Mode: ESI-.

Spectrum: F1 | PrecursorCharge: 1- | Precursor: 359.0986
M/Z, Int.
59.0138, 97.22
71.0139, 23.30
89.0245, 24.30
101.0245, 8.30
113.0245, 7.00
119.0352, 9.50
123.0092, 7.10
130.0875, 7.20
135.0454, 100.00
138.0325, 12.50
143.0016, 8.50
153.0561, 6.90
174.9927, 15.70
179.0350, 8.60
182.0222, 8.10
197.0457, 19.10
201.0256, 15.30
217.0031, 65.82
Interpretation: C15H19O10-; most likely C15H20O10 as [M-H]-. No structure assigned. Energy setting: 27.5.
Peaks:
  201.0256 C4H9O9-
  197.0457 C9H9O5-
  179.0350 C9H7O4-
  153.0561 C8H9O3-
  138.0325 C7H6O3-•
  135.0454 C8H7O2-
  119.0352 C4H7O4-
  113.0245 C5H5O3-
  101.0245 C4H5O3-
  89.0245 C3H5O3-
  71.0139 C3H3O2-
  59.0138 C2H3O2-

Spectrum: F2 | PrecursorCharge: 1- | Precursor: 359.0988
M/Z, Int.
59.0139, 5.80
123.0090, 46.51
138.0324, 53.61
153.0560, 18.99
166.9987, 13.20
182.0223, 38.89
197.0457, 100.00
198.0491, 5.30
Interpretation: C15H19O10-; most likely C15H20O10 as [M-H]-. No structure assigned. Class: Tannins. Energy setting: 27.5.
Peaks:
  197.0457 C9H9O5-
  182.0223 C8H6O5-•
  153.0560 C8H9O3-
  138.0324 C7H6O3-•
  59.0139 C2H3O2-

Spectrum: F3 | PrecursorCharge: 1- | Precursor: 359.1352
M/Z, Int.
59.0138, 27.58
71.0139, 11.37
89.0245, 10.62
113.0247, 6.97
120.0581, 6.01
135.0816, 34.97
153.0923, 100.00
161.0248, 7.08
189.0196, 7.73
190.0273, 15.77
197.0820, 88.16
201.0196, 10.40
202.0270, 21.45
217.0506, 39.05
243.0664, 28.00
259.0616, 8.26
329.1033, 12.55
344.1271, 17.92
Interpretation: C16H23O9-; most likely C16H24O9 as [M-H]-. No structure assigned. Energy setting: 27.5.
Peaks:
  259.0616 C14H11O5-
  243.0664 C14H11O4-
  197.0820 C10H13O4-
  190.0273 C10H6O4-•
  161.0248 C9H5O3-
  153.0923 C9H13O2-
  135.0816 C9H11O-
  113.0247 C5H5O3-
  89.0245 C3H5O3-
  71.0139 C3H3O2-
  59.0138 C2H3O2-

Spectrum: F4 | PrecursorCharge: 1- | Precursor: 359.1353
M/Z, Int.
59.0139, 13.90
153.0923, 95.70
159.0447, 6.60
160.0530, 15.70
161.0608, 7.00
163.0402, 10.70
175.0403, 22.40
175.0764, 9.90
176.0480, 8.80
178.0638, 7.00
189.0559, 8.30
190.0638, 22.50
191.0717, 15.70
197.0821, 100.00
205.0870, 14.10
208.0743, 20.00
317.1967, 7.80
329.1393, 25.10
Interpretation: C16H23O9-; most likely C16H24O9 as [M-H]-. No structure assigned. Energy setting: 27.5.
Peaks:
  208.0743 C11H12O4-•
  205.0870 C12H13O3-
  197.0821 C10H13O4-
  191.0717 C11H11O3-
  190.0638 C11H10O3-•
  189.0559 C11H9O3-
  175.0764 C11H11O2-
  175.0403 C10H7O3-
  163.0402 C9H7O3-
  161.0608 C10H9O2-
  160.0530 C10H8O2-•
  159.0447 C10H7O2-
  153.0923 C9H13O2-
  59.0139 C2H3O2-
Structure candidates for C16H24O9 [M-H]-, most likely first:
  Deoxyloganic acid (Not validated), CC1CCC2C(C(=O)O)=COC(OC3OC(CO)C(O)C(O)C3O)C12: 22%
  CC(=CC=CCC(C)C(=O)O)C(=O)OC1OC(CO)C(O)C(O)C1O: 4%
  other: 74%

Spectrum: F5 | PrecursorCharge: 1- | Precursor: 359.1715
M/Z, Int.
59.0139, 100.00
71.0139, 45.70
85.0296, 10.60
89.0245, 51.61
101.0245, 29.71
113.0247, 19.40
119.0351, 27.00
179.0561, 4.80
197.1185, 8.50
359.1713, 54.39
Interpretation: C17H27O8-; most likely C17H28O8 as [M-H]-. No structure assigned. Energy setting: 27.5.
Peaks:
  359.1713 C17H27O8- (precursor)
  197.1185 C11H17O3-
  179.0561 C6H11O6-
  119.0351 C4H7O4-
  113.0247 C5H5O3-
  101.0245 C4H5O3-
  89.0245 C3H5O3-
  85.0296 C4H5O2-
  71.0139 C3H3O2-
  59.0139 C2H3O2-

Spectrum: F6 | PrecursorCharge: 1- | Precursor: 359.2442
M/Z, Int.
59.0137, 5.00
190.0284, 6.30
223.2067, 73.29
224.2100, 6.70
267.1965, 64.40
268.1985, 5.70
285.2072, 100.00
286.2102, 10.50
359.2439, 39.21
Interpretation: The ion is C19H35O6-. Energy setting: 27.5.
Peaks:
  359.2439 C19H35O6- (precursor)
  285.2072 C16H29O4-
  267.1965 C16H27O3-
  223.2067 C15H27O-
  59.0137 C2H3O2-

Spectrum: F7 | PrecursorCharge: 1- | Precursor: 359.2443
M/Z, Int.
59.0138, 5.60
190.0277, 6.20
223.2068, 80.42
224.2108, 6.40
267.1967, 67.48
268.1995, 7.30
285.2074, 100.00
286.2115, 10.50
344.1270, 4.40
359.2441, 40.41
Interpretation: The ion is C19H35O6-. Energy setting: 27.5.
Peaks:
  359.2441 C19H35O6- (precursor)
  285.2074 C16H29O4-
  267.1967 C16H27O3-
  223.2068 C15H27O-
  59.0138 C2H3O2-

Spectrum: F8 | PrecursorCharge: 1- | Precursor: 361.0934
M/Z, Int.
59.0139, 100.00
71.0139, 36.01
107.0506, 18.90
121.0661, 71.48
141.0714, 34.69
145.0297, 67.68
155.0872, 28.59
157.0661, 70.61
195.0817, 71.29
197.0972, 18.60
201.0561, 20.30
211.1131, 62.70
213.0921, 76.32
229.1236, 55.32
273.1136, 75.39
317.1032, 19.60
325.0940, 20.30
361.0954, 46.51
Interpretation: Tentative composition C18H17O8-. Energy setting: 27.5.
Peaks:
  361.0954 C18H17O8- (precursor)
  317.1032 C17H17O6-
  273.1136 C16H17O4-
  229.1236 C15H17O2-
  213.0921 C14H13O2-
  211.1131 C15H15O-
  201.0561 C12H9O3-
  197.0972 C14H13O-
  195.0817 C14H11O-
  157.0661 C11H9O-
  155.0872 C12H11-
  145.0297 C9H5O2-
  141.0714 C11H9-
  121.0661 C8H9O-
  107.0506 C7H7O-
  71.0139 C3H3O2-
  59.0139 C2H3O2-

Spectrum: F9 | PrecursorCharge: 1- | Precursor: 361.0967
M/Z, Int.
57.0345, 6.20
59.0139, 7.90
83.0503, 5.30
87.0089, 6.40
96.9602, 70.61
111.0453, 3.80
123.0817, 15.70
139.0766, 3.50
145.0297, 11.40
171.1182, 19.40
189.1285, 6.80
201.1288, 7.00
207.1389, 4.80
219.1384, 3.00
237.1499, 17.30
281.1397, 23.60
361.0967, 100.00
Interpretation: C15H21O8S-; most likely C15H22O8S as [M-H]-. No structure assigned. Energy setting: 27.5.
Peaks:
  361.0967 C15H21O8S- (precursor)
  281.1397 C15H21O5-
  237.1499 C14H21O3-
  219.1384 C14H19O2-
  207.1389 C13H19O2-
  201.1288 C14H17O-
  189.1285 C13H17O-
  171.1182 C13H15-
  145.0297 C9H5O2-
  139.0766 C8H11O2-
  123.0817 C8H11O-
  111.0453 C6H7O2-
  96.9602 HO4S-
  87.0089 C3H3O3-
  83.0503 C5H7O-
  59.0139 C2H3O2-
  57.0345 C3H5O-

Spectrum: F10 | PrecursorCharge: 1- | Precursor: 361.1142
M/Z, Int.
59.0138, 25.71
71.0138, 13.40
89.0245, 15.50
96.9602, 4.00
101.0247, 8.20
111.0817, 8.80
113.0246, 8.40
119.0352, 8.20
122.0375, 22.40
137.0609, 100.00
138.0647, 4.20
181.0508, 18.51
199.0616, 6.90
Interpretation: C15H21O10-; most likely C15H22O10 as [M-H]-. No structure assigned. Energy setting: 27.5.
Peaks:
  199.0616 C9H11O5-
  181.0508 C9H9O4-
  137.0609 C8H9O2-
  122.0375 C7H6O2-•
  119.0352 C4H7O4-
  113.0246 C5H5O3-
  111.0817 C7H11O-
  101.0247 C4H5O3-
  89.0245 C3H5O3-
  71.0138 C3H3O2-
  59.0138 C2H3O2-

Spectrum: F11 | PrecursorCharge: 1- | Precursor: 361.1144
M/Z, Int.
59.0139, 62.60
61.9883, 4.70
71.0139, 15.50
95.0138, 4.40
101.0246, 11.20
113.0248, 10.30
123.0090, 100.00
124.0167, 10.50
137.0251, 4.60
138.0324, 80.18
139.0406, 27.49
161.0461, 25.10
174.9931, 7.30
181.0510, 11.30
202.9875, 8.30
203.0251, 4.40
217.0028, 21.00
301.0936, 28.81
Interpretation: C15H21O10-; most likely C13H18O8 as [M+CH3COO]-. No structure assigned. Class: Organooxygen compounds. Energy setting: 27.5.
Peaks:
  301.0936 C13H17O8-
  181.0510 C9H9O4-
  161.0461 C6H9O5-
  139.0406 C7H7O3-
  138.0324 C7H6O3-•
  137.0251 C7H5O3-
  124.0167 C6H4O3-•
  113.0248 C5H5O3-
  101.0246 C4H5O3-
  95.0138 C5H3O2-
  71.0139 C3H3O2-
  59.0139 C2H3O2-

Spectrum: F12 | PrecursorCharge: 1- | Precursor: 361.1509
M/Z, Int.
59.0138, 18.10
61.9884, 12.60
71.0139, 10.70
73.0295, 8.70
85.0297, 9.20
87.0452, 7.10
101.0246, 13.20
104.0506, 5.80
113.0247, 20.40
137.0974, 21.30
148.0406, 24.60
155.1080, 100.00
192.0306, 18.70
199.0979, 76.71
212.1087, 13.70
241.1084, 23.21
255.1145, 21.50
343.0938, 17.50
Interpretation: The ion is C16H25O9-. Energy setting: 27.5.
Peaks:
  241.1084 C12H17O5-
  199.0979 C10H15O4-
  155.1080 C9H15O2-
  137.0974 C9H13O-
  113.0247 C5H5O3-
  101.0246 C4H5O3-
  87.0452 C4H7O2-
  85.0297 C4H5O2-
  73.0295 C3H5O2-
  71.0139 C3H3O2-
  59.0138 C2H3O2-

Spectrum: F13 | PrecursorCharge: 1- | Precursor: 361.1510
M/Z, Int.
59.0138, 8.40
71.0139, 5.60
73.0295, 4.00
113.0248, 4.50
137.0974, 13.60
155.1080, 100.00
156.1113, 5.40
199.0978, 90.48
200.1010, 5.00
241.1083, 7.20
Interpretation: C16H25O9-; most likely C16H26O9 as [M-H]-. No structure assigned. Energy setting: 27.5.
Peaks:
  241.1083 C12H17O5-
  199.0978 C10H15O4-
  155.1080 C9H15O2-
  137.0974 C9H13O-
  113.0248 C5H5O3-
  73.0295 C3H5O2-
  71.0139 C3H3O2-
  59.0138 C2H3O2-
Structure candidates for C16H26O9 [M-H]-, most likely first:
  CC(=CCCC(C)CC(=O)O)C(=O)OC1OC(CO)C(O)C(O)C1O (in silico): 7%
  CC(CC=CCC(C)C(=O)OC1OC(CO)C(O)C(O)C1O)C(=O)O (in silico): 3%
  other: 90%

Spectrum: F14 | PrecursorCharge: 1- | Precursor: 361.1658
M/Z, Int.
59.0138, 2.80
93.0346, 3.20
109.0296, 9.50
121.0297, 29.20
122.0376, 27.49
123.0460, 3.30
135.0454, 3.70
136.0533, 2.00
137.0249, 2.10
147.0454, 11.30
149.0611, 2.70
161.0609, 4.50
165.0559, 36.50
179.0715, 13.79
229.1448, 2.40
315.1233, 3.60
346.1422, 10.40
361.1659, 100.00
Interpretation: Level 2: Secoisolariciresinol | C20H26O6 | [M-H]- | COc1cc(CC(CO)C(CO)Cc2ccc(O)c(OC)c2)ccc1O. Class: Dibenzylbutane lignans. Energy setting: 27.5.
Peaks:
  361.1659 C20H25O6- (precursor)
  346.1422 C19H22O6-•
  315.1233 C18H19O5-
  179.0715 C10H11O3- (piece *C(CO)Cc1ccc(O)c(OC)c1)
  165.0559 C9H9O3-
  161.0609 C10H9O2-
  149.0611 C9H9O2-
  147.0454 C9H7O2-
  137.0249 C7H5O3-
  135.0454 C8H7O2- (piece *Cc1ccc(O)c(OC)c1)
  123.0460 C7H7O2- (piece *c1ccc(O)c(OC)c1)
  122.0376 C7H6O2-•
  121.0297 C7H5O2- (piece *c1ccc(O)c(OC)c1)
  109.0296 C6H5O2-
  93.0346 C6H5O-

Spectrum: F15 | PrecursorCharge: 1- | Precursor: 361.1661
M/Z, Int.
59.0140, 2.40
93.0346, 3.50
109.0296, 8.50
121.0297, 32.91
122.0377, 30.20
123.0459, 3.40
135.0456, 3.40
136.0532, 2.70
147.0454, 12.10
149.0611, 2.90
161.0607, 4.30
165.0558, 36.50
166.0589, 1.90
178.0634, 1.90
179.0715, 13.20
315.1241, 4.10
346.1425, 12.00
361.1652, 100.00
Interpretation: C20H26O6, seen as [M-H]-. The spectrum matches Secoisolariciresinol, COc1cc(CC(CO)C(CO)Cc2ccc(O)c(OC)c2)ccc1O (MSI level 2). Compound class: Lignans, neolignans and related compounds > Dibenzylbutane lignans. Energy setting: 27.5.
Peaks:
  361.1652 C20H25O6- (precursor)
  346.1425 C19H22O6-•
  315.1241 C18H19O5-
  179.0715 C10H11O3- (piece *C(CO)Cc1ccc(O)c(OC)c1)
  165.0558 C9H9O3-
  161.0607 C10H9O2-
  149.0611 C9H9O2-
  147.0454 C9H7O2-
  135.0456 C8H7O2- (piece *Cc1ccc(O)c(OC)c1)
  123.0459 C7H7O2- (piece *c1ccc(O)c(OC)c1)
  122.0377 C7H6O2-•
  121.0297 C7H5O2- (piece *c1ccc(O)c(OC)c1)
  109.0296 C6H5O2-
  93.0346 C6H5O-

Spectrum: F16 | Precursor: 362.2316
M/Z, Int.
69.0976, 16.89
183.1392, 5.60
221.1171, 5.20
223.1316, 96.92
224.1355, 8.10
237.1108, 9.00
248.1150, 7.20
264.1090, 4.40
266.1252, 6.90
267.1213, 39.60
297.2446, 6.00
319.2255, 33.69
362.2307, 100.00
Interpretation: Unassigned. Energy setting: 27.5.

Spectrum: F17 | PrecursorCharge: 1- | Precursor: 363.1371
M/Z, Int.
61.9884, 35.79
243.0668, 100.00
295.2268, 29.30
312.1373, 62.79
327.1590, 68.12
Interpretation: The ion is C20H24ClO4-. Energy setting: 27.5.
Peaks:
  327.1590 C20H23O4-
  243.0668 C14H11O4-

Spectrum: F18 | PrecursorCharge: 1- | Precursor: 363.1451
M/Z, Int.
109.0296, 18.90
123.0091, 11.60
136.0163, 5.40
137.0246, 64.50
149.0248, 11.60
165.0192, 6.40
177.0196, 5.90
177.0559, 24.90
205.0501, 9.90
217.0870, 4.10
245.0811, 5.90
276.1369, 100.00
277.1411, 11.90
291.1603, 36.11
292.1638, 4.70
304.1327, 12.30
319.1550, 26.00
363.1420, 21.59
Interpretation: Tentative composition C19H23O7-. Energy setting: 27.5.
Peaks:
  363.1420 C19H23O7- (precursor)
  319.1550 C18H23O5-
  304.1327 C17H20O5-•
  291.1603 C17H23O4-
  276.1369 C16H20O4-•
  245.0811 C14H13O4-
  217.0870 C13H13O3-
  205.0501 C11H9O4-
  177.0559 C10H9O3-
  177.0196 C9H5O4-
  165.0192 C8H5O4-
  149.0248 C8H5O3-
  137.0246 C7H5O3-
  109.0296 C6H5O2-

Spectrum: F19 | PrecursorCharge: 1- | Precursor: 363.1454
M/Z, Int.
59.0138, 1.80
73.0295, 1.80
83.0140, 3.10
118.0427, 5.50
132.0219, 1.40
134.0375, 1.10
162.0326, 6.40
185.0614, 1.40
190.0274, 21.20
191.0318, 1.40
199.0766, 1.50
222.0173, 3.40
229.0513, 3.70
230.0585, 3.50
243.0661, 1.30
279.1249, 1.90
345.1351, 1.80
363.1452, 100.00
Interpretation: C19H23O7-; most likely C19H24O7 as [M-H]-. No structure assigned. Energy setting: 27.5.
Peaks:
  363.1452 C19H23O7- (precursor)
  345.1351 C19H21O6-
  279.1249 C15H19O5-
  243.0661 C14H11O4-
  230.0585 C13H10O4-•
  229.0513 C13H9O4-
  222.0173 C10H6O6-•
  199.0766 C13H11O2-
  190.0274 C10H6O4-•
  185.0614 C12H9O2-
  162.0326 C9H6O3-•
  118.0427 C8H6O-•
  83.0140 C4H3O2-
  73.0295 C3H5O2-
  59.0138 C2H3O2-

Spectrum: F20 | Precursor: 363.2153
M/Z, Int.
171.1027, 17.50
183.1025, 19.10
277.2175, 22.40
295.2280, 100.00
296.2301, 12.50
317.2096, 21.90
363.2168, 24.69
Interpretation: No annotation. Energy setting: 27.5.

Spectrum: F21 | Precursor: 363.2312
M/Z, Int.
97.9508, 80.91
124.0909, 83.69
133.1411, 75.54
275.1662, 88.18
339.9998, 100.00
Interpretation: No confident match or formula. Energy setting: 27.5.

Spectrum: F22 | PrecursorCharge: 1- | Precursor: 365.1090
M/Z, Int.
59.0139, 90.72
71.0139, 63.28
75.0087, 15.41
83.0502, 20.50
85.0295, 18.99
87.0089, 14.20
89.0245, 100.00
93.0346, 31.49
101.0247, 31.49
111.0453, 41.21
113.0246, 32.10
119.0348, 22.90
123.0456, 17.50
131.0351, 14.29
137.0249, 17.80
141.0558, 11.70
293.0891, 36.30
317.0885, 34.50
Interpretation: C14H21O11-; most likely C14H22O11 as [M-H]-. No structure assigned. Energy setting: 27.5.
Peaks:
  317.0885 C13H17O9-
  293.0891 C11H17O9-
  141.0558 C7H9O3-
  137.0249 C7H5O3-
  131.0351 C5H7O4-
  123.0456 C7H7O2-
  119.0348 C4H7O4-
  113.0246 C5H5O3-
  111.0453 C6H7O2-
  101.0247 C4H5O3-
  93.0346 C6H5O-
  89.0245 C3H5O3-
  87.0089 C3H3O3-
  85.0295 C4H5O2-
  83.0502 C5H7O-
  75.0087 C2H3O3-
  71.0139 C3H3O2-
  59.0139 C2H3O2-

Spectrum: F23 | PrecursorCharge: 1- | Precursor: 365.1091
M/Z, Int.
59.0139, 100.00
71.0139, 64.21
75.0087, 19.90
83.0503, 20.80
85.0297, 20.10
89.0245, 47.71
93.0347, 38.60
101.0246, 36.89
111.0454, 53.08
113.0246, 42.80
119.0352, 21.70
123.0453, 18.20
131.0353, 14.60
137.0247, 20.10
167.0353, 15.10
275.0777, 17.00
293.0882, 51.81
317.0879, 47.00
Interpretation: C14H21O11-; most likely C14H22O11 as [M-H]-. No structure assigned. Energy setting: 27.5.
Peaks:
  317.0879 C13H17O9-
  293.0882 C11H17O9-
  275.0777 C11H15O8-
  167.0353 C8H7O4-
  137.0247 C7H5O3-
  131.0353 C5H7O4-
  123.0453 C7H7O2-
  119.0352 C4H7O4-
  113.0246 C5H5O3-
  111.0454 C6H7O2-
  101.0246 C4H5O3-
  93.0347 C6H5O-
  89.0245 C3H5O3-
  85.0297 C4H5O2-
  83.0503 C5H7O-
  75.0087 C2H3O3-
  71.0139 C3H3O2-
  59.0139 C2H3O2-

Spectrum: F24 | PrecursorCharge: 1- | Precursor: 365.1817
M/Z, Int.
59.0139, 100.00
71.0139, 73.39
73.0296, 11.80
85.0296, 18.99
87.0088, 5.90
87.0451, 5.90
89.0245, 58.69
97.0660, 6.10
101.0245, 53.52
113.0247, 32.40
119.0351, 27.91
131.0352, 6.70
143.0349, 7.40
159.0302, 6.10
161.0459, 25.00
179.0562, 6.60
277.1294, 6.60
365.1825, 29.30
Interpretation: Level 3: related to the [M-H]- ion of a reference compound, CC1=C(COC2OC(CO)C(O)C(O)C2O)C(C(CO)C(=O)O)CC1, with +H4 (+4.0313 Da). Likely C16H30O9, observed as [M-H]-. Probably four more hydrogens; the site is not known. The formula is firmer than the structure. Energy setting: 27.5.
Peaks:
  365.1825 C16H29O9- (precursor)
  179.0562 C6H11O6-
  161.0459 C6H9O5-
  143.0349 C6H7O4-
  131.0352 C5H7O4-
  119.0351 C4H7O4-
  113.0247 C5H5O3-
  101.0245 C4H5O3-
  89.0245 C3H5O3-
  87.0451 C4H7O2-
  87.0088 C3H3O3-
  85.0296 C4H5O2-
  73.0296 C3H5O2-
  71.0139 C3H3O2-
  59.0139 C2H3O2-

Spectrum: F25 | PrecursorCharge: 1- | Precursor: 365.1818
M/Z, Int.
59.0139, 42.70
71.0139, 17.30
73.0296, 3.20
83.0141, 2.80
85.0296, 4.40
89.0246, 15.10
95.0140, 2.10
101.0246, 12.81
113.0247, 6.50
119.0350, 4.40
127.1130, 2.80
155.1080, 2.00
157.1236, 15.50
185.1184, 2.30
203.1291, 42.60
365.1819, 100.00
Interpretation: C16H29O9-; most likely C16H30O9 as [M-H]-. No structure assigned. Energy setting: 27.5.
Peaks:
  365.1819 C16H29O9- (precursor)
  203.1291 C10H19O4-
  185.1184 C10H17O3-
  157.1236 C9H17O2-
  155.1080 C9H15O2-
  127.1130 C8H15O-
  119.0350 C4H7O4-
  113.0247 C5H5O3-
  101.0246 C4H5O3-
  95.0140 C5H3O2-
  89.0246 C3H5O3-
  85.0296 C4H5O2-
  83.0141 C4H3O2-
  73.0296 C3H5O2-
  71.0139 C3H3O2-
  59.0139 C2H3O2-

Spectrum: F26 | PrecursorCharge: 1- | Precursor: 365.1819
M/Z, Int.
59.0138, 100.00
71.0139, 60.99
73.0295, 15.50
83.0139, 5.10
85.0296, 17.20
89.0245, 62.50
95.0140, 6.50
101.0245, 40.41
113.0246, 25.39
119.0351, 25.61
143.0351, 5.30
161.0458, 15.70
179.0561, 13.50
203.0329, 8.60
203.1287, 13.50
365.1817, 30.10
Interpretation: Level 3: related to the [M-H]- ion of 2-(6-hydroxy-2,6-dimethylocta-2,7-dienoxy)-6-(hydroxymethyl)oxane-3,4,5-triol, C=CC(C)(O)CCC=C(C)COC1OC(CO)C(O)C(O)C1O, with +H2O2 (+34.0055 Da). That gives C16H30O9 ([M-H]-). Likely change: two hydroxyls across a double bond. The formula is firmer than the structure. Energy setting: 27.5.
Peaks:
  365.1817 C16H29O9- (precursor)
  203.1287 C10H19O4-
  161.0458 C6H9O5-
  119.0351 C4H7O4-
  113.0246 C5H5O3-
  101.0245 C4H5O3-
  95.0140 C5H3O2-
  89.0245 C3H5O3-
  85.0296 C4H5O2-
  83.0139 C4H3O2-
  73.0295 C3H5O2-
  71.0139 C3H3O2-
  59.0138 C2H3O2-

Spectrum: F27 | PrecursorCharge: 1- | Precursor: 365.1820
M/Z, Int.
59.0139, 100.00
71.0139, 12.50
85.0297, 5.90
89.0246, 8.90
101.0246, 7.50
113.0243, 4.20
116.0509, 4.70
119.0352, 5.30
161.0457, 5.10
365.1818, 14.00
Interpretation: The ion is C16H29O9-. Class: Fatty Acyls. Energy setting: 27.5.
Peaks:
  365.1818 C16H29O9- (precursor)
  161.0457 C6H9O5-
  119.0352 C4H7O4-
  113.0243 C5H5O3-
  101.0246 C4H5O3-
  89.0246 C3H5O3-
  85.0297 C4H5O2-
  71.0139 C3H3O2-
  59.0139 C2H3O2-

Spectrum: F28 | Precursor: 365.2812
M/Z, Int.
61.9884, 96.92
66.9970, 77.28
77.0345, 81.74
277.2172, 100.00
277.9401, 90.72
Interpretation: Unknown. Energy setting: 27.5.

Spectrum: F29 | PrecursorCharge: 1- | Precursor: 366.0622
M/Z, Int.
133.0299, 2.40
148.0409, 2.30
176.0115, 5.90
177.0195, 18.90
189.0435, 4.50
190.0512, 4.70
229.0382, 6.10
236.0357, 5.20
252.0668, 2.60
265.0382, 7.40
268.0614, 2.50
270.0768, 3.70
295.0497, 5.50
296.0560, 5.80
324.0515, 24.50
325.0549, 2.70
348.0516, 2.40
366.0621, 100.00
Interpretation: The ion is C19H12NO7-. Energy setting: 27.5.
Peaks:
  366.0621 C19H12NO7- (precursor)
  348.0516 C19H10NO6-
  324.0515 C17H10NO6-
  296.0560 C16H10NO5-
  295.0497 C16H9NO5-•
  268.0614 C15H10NO4-
  252.0668 C15H10NO3-
  229.0382 C12H7NO4-•
  189.0435 C10H7NO3-•
  177.0195 C9H5O4-
  148.0409 C8H6NO2-
  133.0299 C8H5O2-

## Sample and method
Study organism: Clematis chinensis
Mass spectrometer: Q Exactive
Study: Reference metabolome of Clematis chinensis, several tissues, redundant spectra removed
